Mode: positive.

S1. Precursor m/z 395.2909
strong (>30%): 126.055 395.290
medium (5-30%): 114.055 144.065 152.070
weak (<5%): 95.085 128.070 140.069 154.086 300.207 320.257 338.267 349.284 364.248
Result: Fragment formulas: 152.070 C8H10NO2+, 144.065 C6H10NO3+, 114.055 C5H8NO2+. The ion is C22H39N2O4+. Confidence 1.00. RT 12.1 min.

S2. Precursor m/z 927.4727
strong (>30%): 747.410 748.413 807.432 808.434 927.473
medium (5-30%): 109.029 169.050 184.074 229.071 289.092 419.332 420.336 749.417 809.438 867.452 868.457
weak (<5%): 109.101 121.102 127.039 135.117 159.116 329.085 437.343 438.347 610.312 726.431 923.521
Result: Main product ions: 229.071 C10H13O6+, 109.029 C6H5O2+. Likely formula C48H72O16 ([M+Na]+, ion C48H72NaO16+). Confidence 0.97. RT 13.2 min.

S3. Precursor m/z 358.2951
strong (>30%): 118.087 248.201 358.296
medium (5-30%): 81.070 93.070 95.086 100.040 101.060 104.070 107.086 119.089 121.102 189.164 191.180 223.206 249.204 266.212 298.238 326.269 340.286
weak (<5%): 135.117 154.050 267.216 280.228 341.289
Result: Assigned ions: 340.286 C20H38NO3+, 191.180 C14H23+, 118.087 C5H12NO2+. The ion is C20H40NO4+. Confidence 0.93. RT 13.0 min.

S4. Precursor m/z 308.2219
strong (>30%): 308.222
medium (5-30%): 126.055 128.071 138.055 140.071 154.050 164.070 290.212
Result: Assigned ions: 164.070 C9H10NO2+, 154.050 C7H8NO3+, 138.055 C7H8NO2+. Likely formula C18H29NO3 ([M+H]+, ion C18H30NO3+). Confidence 0.73. RT 13.0 min.

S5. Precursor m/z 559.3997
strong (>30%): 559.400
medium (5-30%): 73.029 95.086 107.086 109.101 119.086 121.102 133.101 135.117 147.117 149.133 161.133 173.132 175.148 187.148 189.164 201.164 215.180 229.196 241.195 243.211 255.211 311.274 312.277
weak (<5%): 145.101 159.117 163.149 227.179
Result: Main product ions: 311.274 C23H35+, 255.211 C19H27+, 109.101 C8H13+, 73.029 C3H5O2+. Best ion formula, uncertain: C34H55O6+. Confidence 0.81. RT 12.7 min.

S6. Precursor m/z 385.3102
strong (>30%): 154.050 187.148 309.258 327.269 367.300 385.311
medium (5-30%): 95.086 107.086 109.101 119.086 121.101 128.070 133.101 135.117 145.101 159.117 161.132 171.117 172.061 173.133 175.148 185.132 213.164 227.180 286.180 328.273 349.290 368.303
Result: Assigned ions: 367.300 C26H39O+, 327.269 C23H35O+. The ion is C26H41O2+. Confidence 1.00. RT 12.8 min.

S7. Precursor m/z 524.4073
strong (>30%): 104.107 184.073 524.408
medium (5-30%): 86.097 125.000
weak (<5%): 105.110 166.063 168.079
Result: The ion is C27H59NO6P+. Class: Glycerophospholipids. Confidence 1.00. RT 12.8 min.

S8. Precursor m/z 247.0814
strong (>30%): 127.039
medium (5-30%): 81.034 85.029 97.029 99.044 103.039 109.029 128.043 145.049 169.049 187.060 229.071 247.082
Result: Fragments: 127.039 C6H7O3+, 109.029 C6H5O2+. The ion is C10H15O7+. Confidence 1.00. RT 12.9 min.
Structure candidates, most likely first: CC(=O)OC1C2COC(O2)C(OC(C)=O)C1O as [M+H]+ 9%; cellulose acetate, CC(=O)OCC1OC(O)C(OC(C)=O)C(O)C1O as [M+H-H2O]+ 5%; CC(=O)OC1C2OCC(O2)C(O)C1OC(C)=O as [M+H]+ 4%; CC(=O)OCC1OC(O)(COC(C)=O)C(O)C1O as [M+H-H2O]+ 4%; none of these 78%

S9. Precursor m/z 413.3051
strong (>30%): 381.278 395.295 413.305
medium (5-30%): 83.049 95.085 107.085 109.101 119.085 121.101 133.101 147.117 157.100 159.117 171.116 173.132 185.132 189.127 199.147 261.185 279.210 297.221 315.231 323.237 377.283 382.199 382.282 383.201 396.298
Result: Main product ions: 395.295 C27H39O2+, 381.278 C26H37O2+, 323.237 C23H31O+, 185.132 C14H17+, 119.085 C9H11+, 83.049 C5H7O+. The ion is C27H41O3+. Class: Steroids and steroid derivatives. Confidence 1.00. RT 12.4 min.

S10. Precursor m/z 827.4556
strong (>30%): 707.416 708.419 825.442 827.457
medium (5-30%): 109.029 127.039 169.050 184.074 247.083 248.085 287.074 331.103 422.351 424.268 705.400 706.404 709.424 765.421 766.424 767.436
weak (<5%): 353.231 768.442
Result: Fragment formulas: 247.083 C10H15O7+, 169.050 C8H9O4+, 127.039 C6H7O3+, 109.029 C6H5O2+. Likely formula C44H68O13 ([M+Na]+, ion C44H68NaO13+). Confidence 0.98. RT 13.1 min.

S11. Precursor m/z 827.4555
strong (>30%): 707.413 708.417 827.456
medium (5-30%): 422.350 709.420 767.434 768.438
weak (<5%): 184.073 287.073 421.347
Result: Likely formula C44H68O13 ([M+Na]+, ion C44H68NaO13+). Class: Prenol lipids. Confidence 0.98. RT 12.6 min.

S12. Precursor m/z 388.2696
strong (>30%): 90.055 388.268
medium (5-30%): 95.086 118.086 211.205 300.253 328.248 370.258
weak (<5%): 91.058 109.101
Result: Fragments: 370.258 C20H36NO5+, 328.248 C18H34NO4+, 300.253 C17H34NO3+, 90.055 C3H8NO2+. Likely formula C20H37NO6 ([M+H]+, ion C20H38NO6+). Confidence 0.92. RT 12.5 min.

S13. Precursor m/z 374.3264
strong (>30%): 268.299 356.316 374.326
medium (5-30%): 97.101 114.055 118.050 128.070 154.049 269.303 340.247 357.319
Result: Fragments: 356.316 C21H42NO3+, 268.299 C18H38N+, 128.070 C6H10NO2+, 118.050 C4H8NO3+, 114.055 C5H8NO2+, 97.101 C7H13+. Likely formula C21H43NO4 ([M+H]+, ion C21H44NO4+). Confidence 0.95. RT 12.6 min.

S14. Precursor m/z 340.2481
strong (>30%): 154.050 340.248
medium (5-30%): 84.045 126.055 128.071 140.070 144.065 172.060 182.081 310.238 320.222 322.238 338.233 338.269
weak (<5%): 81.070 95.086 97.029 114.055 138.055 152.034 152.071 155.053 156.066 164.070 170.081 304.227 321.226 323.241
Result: Main product ions: 322.238 C19H32NO3+, 172.060 C7H10NO4+, 154.050 C7H8NO3+. Likely formula C19H33NO4 ([M+H]+, ion C19H34NO4+). Confidence 0.94. RT 12.8 min.

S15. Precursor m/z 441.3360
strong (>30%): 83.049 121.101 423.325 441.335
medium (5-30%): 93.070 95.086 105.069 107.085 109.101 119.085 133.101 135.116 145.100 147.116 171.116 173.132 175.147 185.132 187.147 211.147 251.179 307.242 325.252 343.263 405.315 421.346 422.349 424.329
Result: Peaks explained: 423.325 C29H43O2+, 405.315 C29H41O+, 325.252 C23H33O+, 121.101 C9H13+, 109.101 C8H13+, 83.049 C5H7O+. Likely formula C29H44O3 ([M+H]+, ion C29H45O3+). Confidence 0.83. RT 12.4 min.

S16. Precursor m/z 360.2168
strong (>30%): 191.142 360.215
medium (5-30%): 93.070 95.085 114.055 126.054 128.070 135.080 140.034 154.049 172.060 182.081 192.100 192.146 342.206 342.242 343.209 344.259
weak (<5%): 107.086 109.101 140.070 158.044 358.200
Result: Fragment formulas: 342.206 C21H28NO3+, 191.142 C13H19O+. The ion is C21H30NO4+. Confidence 0.99. RT 12.3 min.

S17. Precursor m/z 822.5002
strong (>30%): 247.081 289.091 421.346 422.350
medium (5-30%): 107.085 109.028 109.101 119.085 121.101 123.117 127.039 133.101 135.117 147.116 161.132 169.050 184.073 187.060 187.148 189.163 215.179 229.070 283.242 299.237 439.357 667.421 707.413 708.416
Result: Likely formula C44H68O13 ([M+NH4]+, ion C44H72NO13+). Class: Prenol lipids. Confidence 0.98. RT 12.6 min.

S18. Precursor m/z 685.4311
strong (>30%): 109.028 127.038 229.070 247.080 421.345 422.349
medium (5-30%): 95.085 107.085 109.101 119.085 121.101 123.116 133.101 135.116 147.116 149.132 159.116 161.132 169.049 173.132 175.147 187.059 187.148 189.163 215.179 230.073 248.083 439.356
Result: Fragment formulas: 421.345 C30H45O+, 247.080 C10H15O7+, 229.070 C10H13O6+, 109.028 C6H5O2+. The ion is C40H61O9+. Confidence 0.93. RT 12.5 min.

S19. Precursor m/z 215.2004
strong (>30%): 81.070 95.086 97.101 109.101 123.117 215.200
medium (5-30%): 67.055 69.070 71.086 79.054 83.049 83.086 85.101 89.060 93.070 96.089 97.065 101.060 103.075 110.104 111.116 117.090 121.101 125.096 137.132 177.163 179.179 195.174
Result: Peaks explained: 109.101 C8H13+, 103.075 C5H11O2+, 97.101 C7H13+, 95.086 C7H11+, 83.086 C6H11+, 81.070 C6H9+. Likely formula C13H26O2 ([M+H]+, ion C13H27O2+). Class: Fatty Acyls. Confidence 0.99. RT 12.3 min.

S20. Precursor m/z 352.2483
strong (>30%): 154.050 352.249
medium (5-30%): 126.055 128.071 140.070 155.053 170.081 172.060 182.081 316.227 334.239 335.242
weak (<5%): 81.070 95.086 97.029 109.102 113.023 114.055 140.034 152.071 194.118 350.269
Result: Main product ions: 334.239 C20H32NO3+, 172.060 C7H10NO4+, 154.050 C7H8NO3+. Likely formula C20H33NO4 ([M+H]+, ion C20H34NO4+). Confidence 0.93. RT 12.8 min.

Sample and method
Sample origin: Melophlus (sponge)
Study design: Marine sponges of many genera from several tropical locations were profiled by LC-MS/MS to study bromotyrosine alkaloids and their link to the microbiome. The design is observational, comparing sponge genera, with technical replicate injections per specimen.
Extract: dichloromethane-methanol (1:1)
Method: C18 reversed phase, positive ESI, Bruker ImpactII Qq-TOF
Material: frozen sponge tissue
Setting: Guam
Data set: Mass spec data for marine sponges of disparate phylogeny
